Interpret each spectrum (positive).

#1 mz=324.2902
Top (70-100%): 307.264 [C20H35O2+ (NH3 lost)]. High (30-70%): 81.070 [C6H9+] 95.086 [C7H11+]. Mid (10-30%): 79.055 [C6H7+] 93.071 [C7H9+] 107.086 [C8H11+] 109.066 109.102 [C8H13+] 111.081 [C7H11O+] 121.101 [C9H13+] 123.081 123.117 [C9H15+] 135.117 [C10H15+] 308.267. Low (0-10%): 119.084 133.102 [C10H13+] 149.131 306.280 [C20H36NO+ (H2O lost)].
Best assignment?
Composition C20H38NO2+; not identified further. Estimated probability 1.00. tR 290 s.

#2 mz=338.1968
Top (70-100%): 130.050 [C5H8NO3+] 174.040 [C6H8NO5+]. High (30-70%): 112.040 [C5H6NO2+] 156.030 [C6H6NO4+] 163.148 [C12H19+]. Mid (10-30%): 93.071 [C7H9+] 95.086 [C7H11+] 107.086 [C8H11+] 121.101 [C9H13+] 123.117 [C9H15+] 126.018 [C5H4NO3+] 133.102 [C10H13+] 135.117 [C10H15+] 138.019 [C6H4NO3+] 156.066 [C7H10NO3+] 198.077 [C9H12NO4+] 208.097 [C11H14NO3+]. Low (0-10%): 142.052.
Which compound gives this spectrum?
Likely formula C18H27NO5 ([M+H]+, ion C18H28NO5+). Estimated probability 0.98. tR 242 s.

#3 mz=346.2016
Top (70-100%): 140.034 [C6H6NO3+] 188.056. High (30-70%): 161.133 [C12H17+] 170.045 [C7H8NO4+]. Mid (10-30%): 152.035 [C7H6NO3+] 177.164 [C13H21+] 318.206 [C19H28NO3+ (CO lost)]. Low (0-10%): 119.085 [C9H11+] 121.101 [C9H13+] 141.037 144.066 [C6H10NO3+] 147.119 156.067 [C7H10NO3+] 170.083 175.149 [C13H19+] 203.142 328.192 [C20H26NO3+ (H2O lost)] 346.203 [C20H28NO4+ precursor].
What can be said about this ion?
Composition C20H28NO4+; not identified further. Estimated probability 0.97. tR 283 s.

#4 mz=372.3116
Top (70-100%): 106.050 [C3H8NO3+]. Mid (10-30%): 88.040 [C3H6NO2+] 95.086 [C7H11+]. Low (0-10%): 60.046 71.087 [C5H11+] 81.072 85.101 [C6H13+] 107.053 109.065 [C7H9O+] 123.081 137.097 [C9H13O+] 354.301 [C21H40NO3+ (H2O lost)].
Identity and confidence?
Composition C21H42NO4+; not identified further. Likely class: Carboxylic acids and derivatives. Estimated probability 1.00. tR 356 s.

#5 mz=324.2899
Top (70-100%): 95.086 [C7H11+] 306.280 [C20H36NO+ (H2O lost)]. High (30-70%): 81.071 [C6H9+] 109.101 [C8H13+] 307.266. Mid (10-30%): 67.056 91.054 [C7H7+] 93.070 [C7H9+] 105.070 [C8H9+] 107.086 [C8H11+] 119.085 [C9H11+] 121.102 [C9H13+] 123.117 [C9H15+] 133.101 [C10H13+] 147.117 [C11H15+] 161.133 [C12H17+] 245.227 [C18H29+ (C2H9NO2 lost)] 263.238 [C18H31O+ (C2H7NO lost)].
What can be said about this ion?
Composition C20H38NO2+; not identified further. Estimated probability 1.00. tR 328 s.

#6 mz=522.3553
Top (70-100%): 184.073 [C5H15NO4P+]. High (30-70%): 104.107 [C5H14NO+]. Mid (10-30%): 522.355 [C26H53NO7P+ precursor]. Low (0-10%): 86.097 [C5H12N+] 97.067 105.111 123.043 123.080 124.998 177.092 [C11H13O2+] 182.152 185.078 188.120 209.080 237.112 [C13H17O4+] 251.127 306.281.
Annotation?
Lipid: LPC 18:1 (C26H52NO7P, [M+H]+). The chain is known only by its carbons and double bonds. tR 308 s.

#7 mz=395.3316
Top (70-100%): 157.102 [C12H13+] 211.149 [C16H19+] 251.179 [C19H23+]. High (30-70%): 69.071 [C5H9+] 83.087 109.102 [C8H13+] 145.103 159.117 [C12H15+] 169.101 [C13H13+] 171.118 185.133 [C14H17+] 197.134 [C15H17+] 199.149 [C15H19+] 213.165 223.149 [C17H19+] 225.166 253.195 [C19H25+] 377.323.
Annotation?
Composition C28H43O+; not identified further. Likely class: Steroids and steroid derivatives. Estimated probability 1.00. tR 356 s.
Structure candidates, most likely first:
  Cerevisterol, CC(C)C(C)C=CC(C)C1CCC2C3=CC(O)C4(O)CC(O)CCC4(C)C3CCC21C as [M+H-2H2O]+ 17%
  ergosta-5,7,22,24(28)-tetraen-3beta-ol, C=C(C=CC(C)C1CCC2C3=CC=C4CC(O)CCC4(C)C3CCC21C)C(C)C as [M+H]+ 14%
  2beta,3beta,12alpha-trihydroxyergosta-7,22-diene, CC(C)C(C)C=CC(C)C1CCC2C3=CCC4CC(O)C(O)CC4(C)C3CC(O)C21C as [M+H-2H2O]+ 6%
  something else 63%

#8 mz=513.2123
Top (70-100%): 95.050 [C6H7O+] 247.097 [C14H15O4+] 249.113 [C14H17O4+]. High (30-70%): 170.155 179.034 [C9H7O4+] 181.050 [C9H9O4+]. Mid (10-30%): 96.054 181.087 [C10H13O3+] 197.045 [C9H9O5+] 207.065 [C11H11O4+] 219.102 [C13H15O3+] 231.102 [C14H15O3+] 248.100 250.117 265.108 [C14H17O5+]. Low (0-10%): 153.055 [C8H9O3+] 189.091 [C12H13O2+] 203.107 [C13H15O2+].
Identity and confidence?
Composition C28H33O9+; not identified further. Estimated probability 0.99. tR 303 s.
Structure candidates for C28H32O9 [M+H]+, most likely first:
  Bisvertinolone, CC=CC=CC(=O)C1=C(O)C2(C)C3C(C(=O)C=CC=CC)=C(O)C(C)=C(O)C3(C)OC2(O)C(C)(O)C1=O 29%
  something else 71%

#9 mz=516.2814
Top (70-100%): 334.177 [C17H24N3O4+]. High (30-70%): 84.082 [C5H10N+] 155.119 231.149 [C14H19N2O+] 259.146. Mid (10-30%): 120.081 [C8H10N+] 183.114 223.106 232.154 265.254 [C18H33O+] 335.179 339.290. Low (0-10%): 107.086 [C8H11+] 123.041 123.080 137.057 [C3H9N2O4+] 237.112 [C13H17O4+] 286.220.
What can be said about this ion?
Composition C26H38N5O6+; not identified further. Estimated probability 0.94. tR 321 s.

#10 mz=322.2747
Top (70-100%): 81.071 93.071 [C7H9+] 95.086 [C7H11+] 107.086 [C8H11+] 121.102 [C9H13+]. High (30-70%): 79.055 [C6H7+] 91.054 [C7H7+] 109.101 [C8H13+] 119.087 123.080 131.085 [C10H11+] 133.101 [C10H13+] 135.117 [C10H15+]. Mid (10-30%): 105.070 [C8H9+] 145.102 [C11H13+] 149.133 [C11H17+] 261.221 [C18H29O+ (C2H7NO lost)] 304.263.
What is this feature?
Likely formula C20H35NO2 ([M+H]+, ion C20H36NO2+). Estimated probability 0.94. tR 314 s.

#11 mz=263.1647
Top (70-100%): 131.086 [C10H11+] 145.101 [C11H13+]. High (30-70%): 91.055 [C7H7+] 105.070 [C8H9+] 119.086 [C9H11+] 128.062 [C10H8+•] 133.102 [C10H13+] 143.085 [C11H11+] 147.081 [C10H11O+] 159.117 [C12H15+] 161.096 [C11H13O+] 161.133 [C12H17+]. Mid (10-30%): 93.071 [C7H9+] 109.066 [C7H9O+] 129.069 142.077 157.100 173.133 [C13H17+ (C3H6O3 lost)].
What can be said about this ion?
Composition C16H23O3+; not identified further. Estimated probability 1.00. tR 236 s.

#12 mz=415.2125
Top (70-100%): 119.086 [C9H11+]. High (30-70%): 196.061. Mid (10-30%): 107.087 [C8H11+] 135.081 [C9H11O+] 170.082 175.150 187.149 [C14H19+] 354.206 372.221. Low (0-10%): 95.086 [C7H11+] 120.089 121.100 140.034 156.065 188.053 211.149 [C16H19+] 214.072 400.210.
Which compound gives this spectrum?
Composition C24H31O6+; not identified further. Estimated probability 0.99. tR 275 s.

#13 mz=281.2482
Top (70-100%): 95.086 [C7H11+] 109.102 [C8H13+] 133.102 [C10H13+]. High (30-70%): 81.070 [C6H9+] 83.086 [C6H11+] 93.070 [C7H9+] 97.101 [C7H13+] 105.070 [C8H9+] 107.086 [C8H11+] 119.086 [C9H11+] 121.101 [C9H13+] 123.117 [C9H15+] 135.118 [C10H15+] 147.117 [C11H15+] 149.133 [C11H17+] 161.132 175.149. Mid (10-30%): 123.081.
What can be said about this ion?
Composition C18H33O2+; not identified further. Likely class: Fatty Acyls. Estimated probability 1.00. tR 363 s.

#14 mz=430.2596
Top (70-100%): 120.066 [C4H10NO3+]. High (30-70%): 102.055 [C4H8NO2+] 135.044 [C8H7O2+]. Mid (10-30%): 74.061 [C3H8NO+] 119.086 [C9H11+] 121.066 140.034 [C6H6NO3+] 157.101 [C12H13+] 173.132 [C13H17+] 175.148 [C13H19+] 188.056 [C7H10NO5+] 199.149 [C15H19+] 213.164 [C16H21+] 227.180 [C17H23+] 255.212 [C19H27+] 265.196 [C20H25+] 283.208 412.249 [C25H34NO4+ (H2O lost)].
Best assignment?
Composition C25H36NO5+; not identified further. Estimated probability 0.99. tR 260 s.

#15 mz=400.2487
Top (70-100%): 174.041 182.081 [C9H12NO3+] 215.180 [C16H23+]. High (30-70%): 107.086 [C8H11+] 119.085 [C9H11+] 121.101 [C9H13+] 130.050 [C5H8NO3+] 135.117 [C10H15+] 142.051 [C6H8NO3+] 156.029 [C6H6NO4+] 159.117 [C12H15+] 161.133 [C12H17+] 173.132 [C13H17+] 177.164 [C13H21+] 186.077 [C8H12NO4+] 400.248 [C24H34NO4+ precursor]. Mid (10-30%): 145.100 382.239 [C24H32NO3+ (H2O lost)].
Best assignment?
Likely formula C24H33NO4 ([M+H]+, ion C24H34NO4+). Estimated probability 0.97. tR 339 s.
Structure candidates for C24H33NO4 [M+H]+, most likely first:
  Beauversetin, CC=CC=CC1C(C)=CC2CC(C)CCC2C1(C)C(O)=C1C(=O)NC(CO)C1=O 20%
  Altersetin, CC=CC=CC1C=CC2CC(C)CCC2C1(C)C(=O)C1=C(O)C(C(C)O)NC1=O 9%
  something else 71%

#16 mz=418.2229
Top (70-100%): 196.062 [C9H10NO4+]. High (30-70%): 119.086 [C9H11+]. Mid (10-30%): 97.065 [C6H9O+] 121.100 144.066 [C6H10NO3+] 156.065 [C7H10NO3+] 170.081 [C8H12NO3+] 178.050 [C9H8NO3+] 187.149 [C14H19+] 197.064 214.070 354.209 372.217 [C22H30NO4+ (CH2O2 lost)] 400.214 [C23H30NO5+ (H2O lost)]. Low (0-10%): 120.091 123.081 173.134 382.201.
Which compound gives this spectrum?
Composition C23H32NO6+; not identified further. Estimated probability 0.91. tR 278 s.

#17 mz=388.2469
Top (70-100%): 388.246 [C21H35NNaO4+ precursor]. High (30-70%): 276.121 [C13H19NNaO4+]. Mid (10-30%): 170.046 [C7H8NO4+] 170.082 [C8H12NO3+] 176.108 188.055 194.118 [C11H16NO2+]. Low (0-10%): 97.063 [C4H10NaO+] 121.104 140.034 [C6H6NO3+] 148.113 [C10H14N+] 167.106 189.164 [C14H21+] 212.129 [C11H18NO3+] 216.100 [C11H15NNaO2+] 277.122 333.279 370.237 [C21H33NNaO3+ (H2O lost)].
Annotation?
Composition C21H35NNaO4+; not identified further. This ion alone may not settle the call. Estimated probability 0.93. tR 346 s.

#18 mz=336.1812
Top (70-100%): 156.029 [C6H6NO4+] 174.040 [C6H8NO5+]. High (30-70%): 93.070 [C7H9+] 126.019 [C5H4NO3+] 130.051 [C5H8NO3+] 133.101 [C10H13+] 138.019 [C6H4NO3+] 142.050 [C6H8NO3+] 182.082 [C9H12NO3+]. Mid (10-30%): 91.055 [C7H7+] 105.070 [C8H9+] 107.085 [C8H11+] 109.102 [C8H13+] 112.040 [C5H6NO2+] 121.102 [C9H13+] 156.066 [C7H10NO3+] 171.118 [C13H15+] 207.066 [C11H11O4+].
What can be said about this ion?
Likely formula C18H25NO5 ([M+H]+, ion C18H26NO5+). Estimated probability 0.94. tR 238 s.

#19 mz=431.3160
Top (70-100%): 253.195 [C19H25+] 271.207 [C19H27O+]. Mid (10-30%): 121.101 [C9H13+] 133.101 [C10H13+] 147.117 [C11H15+] 157.100 159.118 [C12H15+] 173.133 [C13H17+] 175.111 254.199 272.210 413.308. Low (0-10%): 109.102 [C8H13+] 113.060 [C6H9O2+] 145.101 [C11H13+] 171.117 [C13H15+] 197.133 [C15H17+] 355.265.
Which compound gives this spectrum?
Likely formula C27H42O4 ([M+H]+, ion C27H43O4+). Likely class: Steroids and steroid derivatives. Estimated probability 0.97. tR 229 s.

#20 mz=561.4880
Top (70-100%): 245.227 [C18H29+] 263.238 [C18H31O+]. High (30-70%): 81.071 [C6H9+] 83.087 [C6H11+] 95.086 [C7H11+] 97.101 [C7H13+] 109.102 [C8H13+] 121.101 [C9H13+] 123.117 [C9H15+] 133.101 [C10H13+] 135.117 [C10H15+] 147.117 [C11H15+] 149.132 [C11H17+] 161.132 [C12H17+] 163.148 [C12H19+] 175.149 [C13H19+] 561.488 [C36H65O4+ precursor]. Mid (10-30%): 119.086 [C9H11+].
Annotation?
Composition C36H65O4+; not identified further. Likely class: Fatty Acyls. Estimated probability 1.00. tR 363 s.

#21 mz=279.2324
Top (70-100%): 81.071 [C6H9+] 95.086 [C7H11+]. High (30-70%): 93.070 [C7H9+] 107.086 [C8H11+] 109.102 [C8H13+]. Mid (10-30%): 67.055 [C5H7+] 79.055 [C6H7+] 83.087 91.056 119.088 121.100 123.116 131.085 [C10H11+] 133.101 [C10H13+] 135.118 [C10H15+] 147.118 149.133 [C11H17+] 159.114.
Identity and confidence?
Composition C18H31O2+; not identified further. Estimated probability 1.00. tR 308 s.

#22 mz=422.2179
Top (70-100%): 317.176 [C19H25O4+]. Mid (10-30%): 229.159 [C16H21O+] 257.155 [C17H21O2+] 271.170 [C18H23O2+] 318.179. Low (0-10%): 173.133 [C13H17+] 187.149 [C14H19+] 189.165 [C14H21+] 201.164 [C15H21+] 203.107 [C13H15O2+] 211.149 [C16H19+] 243.175 [C17H23O+] 247.169 [C16H23O2+] 253.162 275.164 [C17H23O3+] 299.166.
What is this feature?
Composition C22H32NO7+; not identified further. Estimated probability 0.94. tR 249 s.

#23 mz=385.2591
Top (70-100%): 181.050 [C9H9O4+]. High (30-70%): 109.065 [C7H9O+] 153.056 [C8H9O3+]. Mid (10-30%): 125.060 [C7H9O2+] 135.044 [C8H7O2+] 137.060 [C8H9O2+]. Low (0-10%): 79.055 [C6H7+] 81.071 [C6H9+] 107.049 [C7H7O+] 110.070 154.059 171.064 182.053 199.064 255.123 [C13H19O5+].
Which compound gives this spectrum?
Likely formula C21H36O6 ([M+H]+, ion C21H37O6+). Estimated probability 0.96. tR 358 s.
Structure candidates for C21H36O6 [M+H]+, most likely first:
  tributyl cyclohexane-1,2,3-tricarboxylate, CCCCOC(=O)C1CCCC(C(=O)OCCCC)C1C(=O)OCCCC 22%
  tributyl cyclohexane-1,2,4-tricarboxylate, CCCCOC(=O)C1CCC(C(=O)OCCCC)C(C(=O)OCCCC)C1 15%
  tris(2-methylpropyl) cyclohexane-1,2,3-tricarboxylate, CC(C)COC(=O)C1CCCC(C(=O)OCC(C)C)C1C(=O)OCC(C)C 9%
  tributyl cyclohexane-1,3,5-tricarboxylate, CCCCOC(=O)C1CC(C(=O)OCCCC)CC(C(=O)OCCCC)C1 6%
  tris(2-methylpropyl) cyclohexane-1,2,4-tricarboxylate, CC(C)COC(=O)C1CCC(C(=O)OCC(C)C)C(C(=O)OCC(C)C)C1 6%
  something else 42%

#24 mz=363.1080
Top (70-100%): 272.068 [C15H12O5+•] 299.056 [C16H11O6+ (C2H8O2 lost)]. High (30-70%): 287.092 [C16H15O5+ (C2H4O3 lost)]. Mid (10-30%): 243.064 256.075 257.048 273.072 300.060. Low (0-10%): 109.101 215.072 [C13H11O3+] 228.040 229.050 [C13H9O4+] 244.071 255.067 [C15H11O4+] 271.063 274.075 284.030 288.095.
Best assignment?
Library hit: methyl asterrate; C18H18O8; [M+H]+; COC(=O)c1cc(O)cc(OC)c1Oc1cc(C)cc(O)c1C(=O)OC. Isomers are not excluded. Compound class: Benzenoids > Benzene and substituted derivatives. tR 244 s.

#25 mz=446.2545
Top (70-100%): 156.066 [C7H10NO3+] 173.133 [C13H17+] 177.164 [C13H21+]. High (30-70%): 175.147 188.055 [C7H10NO5+] 240.175 [C17H22N+] 258.186 [C17H24NO+] 330.208 [C20H28NO3+] 356.225 366.207 [C23H28NO3+ (C2H8O3 lost)] 384.216. Mid (10-30%): 119.086 [C9H11+] 140.034 [C6H6NO3+] 161.134 170.045 [C7H8NO4+] 223.073 428.246 444.202.
What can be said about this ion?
Likely formula C25H35NO6 ([M+H]+, ion C25H36NO6+). Estimated probability 0.91. tR 248 s.
Structure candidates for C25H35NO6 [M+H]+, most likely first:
  CC=C(C)C1C=CC2CC(C)CC(C)C2C1C(O)=C1C(=O)NC(CC(C)(O)C(=O)O)C1=O 32%
  Neopestalotin D, CC=CC1C(C)=CC2CC(COC(C)=O)CCC2C1(C)C(O)=C1C(=O)NC(C(C)O)C1=O 13%
  something else 55%

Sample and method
Listed for the study as a whole: Acremonium antarcticum, Acremonium blochii, Acremonium furcatum, Acremonium persicinum
Mass spectrometer: impact HD
Preparation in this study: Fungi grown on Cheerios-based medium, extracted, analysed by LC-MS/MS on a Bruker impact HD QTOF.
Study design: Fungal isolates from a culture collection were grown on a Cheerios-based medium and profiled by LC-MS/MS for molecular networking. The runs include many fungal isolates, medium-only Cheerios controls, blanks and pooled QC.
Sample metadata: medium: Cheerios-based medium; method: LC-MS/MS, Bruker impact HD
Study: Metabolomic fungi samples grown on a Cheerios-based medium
Tags: Metabolomic, fungi, Microbes, Cheerios
